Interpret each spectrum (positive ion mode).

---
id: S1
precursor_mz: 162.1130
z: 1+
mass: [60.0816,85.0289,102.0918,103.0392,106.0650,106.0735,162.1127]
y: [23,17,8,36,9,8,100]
The ion is C7H16NO3+. Confidence 1.00. Retention time: 7.0 min.
Peak assignments: 60.0816 C3H10N+; 85.0289 C4H5O2+; 102.0918 C5H12NO+; 103.0392 C4H7O3+; 162.1127 C7H16NO3+ precursor

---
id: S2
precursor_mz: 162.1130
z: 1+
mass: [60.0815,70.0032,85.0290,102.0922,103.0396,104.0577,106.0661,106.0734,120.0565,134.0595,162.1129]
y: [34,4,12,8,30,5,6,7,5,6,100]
The ion is C7H16NO3+. Confidence 1.00. Retention time: 7.1 min.
Peak assignments: 60.0815 C3H10N+; 85.0290 C4H5O2+; 102.0922 C5H12NO+; 103.0396 C4H7O3+; 162.1129 C7H16NO3+ precursor

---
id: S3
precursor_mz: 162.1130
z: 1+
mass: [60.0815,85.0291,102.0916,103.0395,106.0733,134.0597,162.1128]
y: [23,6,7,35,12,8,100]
The ion is C7H16NO3+. Confidence 1.00. Retention time: 6.9 min.
Peak assignments: 60.0815 C3H10N+; 85.0291 C4H5O2+; 102.0916 C5H12NO+; 103.0395 C4H7O3+; 162.1128 C7H16NO3+ precursor

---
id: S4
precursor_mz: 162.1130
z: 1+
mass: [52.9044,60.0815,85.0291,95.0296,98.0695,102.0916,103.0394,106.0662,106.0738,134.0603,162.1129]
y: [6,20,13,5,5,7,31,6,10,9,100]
The ion is C7H16NO3+. Confidence 1.00. Retention time: 7.0 min.
Peak assignments: 60.0815 C3H10N+; 85.0291 C4H5O2+; 102.0916 C5H12NO+; 103.0394 C4H7O3+; 162.1129 C7H16NO3+ precursor

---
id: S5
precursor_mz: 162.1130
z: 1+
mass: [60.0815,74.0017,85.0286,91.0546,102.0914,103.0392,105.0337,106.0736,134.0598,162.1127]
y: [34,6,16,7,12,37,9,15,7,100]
The ion is C7H16NO3+. Confidence 1.00. Retention time: 7.0 min.
Peak assignments: 60.0815 C3H10N+; 85.0286 C4H5O2+; 91.0546 C7H7+; 102.0914 C5H12NO+; 103.0392 C4H7O3+; 162.1127 C7H16NO3+ precursor

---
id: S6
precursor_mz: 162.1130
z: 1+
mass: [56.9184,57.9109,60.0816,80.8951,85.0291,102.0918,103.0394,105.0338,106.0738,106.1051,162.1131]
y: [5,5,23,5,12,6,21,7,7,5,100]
The ion is C7H16NO3+. Confidence 1.00. Retention time: 7.0 min.
Peak assignments: 60.0816 C3H10N+; 85.0291 C4H5O2+; 102.0918 C5H12NO+; 103.0394 C4H7O3+; 162.1131 C7H16NO3+ precursor

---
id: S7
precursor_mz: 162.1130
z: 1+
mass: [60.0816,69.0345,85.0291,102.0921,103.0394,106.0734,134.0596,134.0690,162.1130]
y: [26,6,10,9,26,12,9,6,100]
The ion is C7H16NO3+. Confidence 1.00. Retention time: 7.0 min.
Peak assignments: 60.0816 C3H10N+; 69.0345 C4H5O+; 85.0291 C4H5O2+; 102.0921 C5H12NO+; 103.0394 C4H7O3+; 162.1130 C7H16NO3+ precursor

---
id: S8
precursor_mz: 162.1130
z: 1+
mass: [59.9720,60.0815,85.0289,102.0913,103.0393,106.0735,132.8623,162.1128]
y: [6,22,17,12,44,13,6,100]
The ion is C7H16NO3+. Confidence 1.00. Retention time: 7.0 min.
Peak assignments: 60.0815 C3H10N+; 85.0289 C4H5O2+; 102.0913 C5H12NO+; 103.0393 C4H7O3+; 162.1128 C7H16NO3+ precursor

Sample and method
MS platform: Q Exactive Plus
Study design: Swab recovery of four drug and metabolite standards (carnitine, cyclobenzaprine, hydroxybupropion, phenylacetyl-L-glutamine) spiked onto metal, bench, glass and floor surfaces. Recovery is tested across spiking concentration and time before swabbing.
This injection: material: carnitine; run type: standard; dose: 50 uM
Study: Swabbing Project Massive Documents data
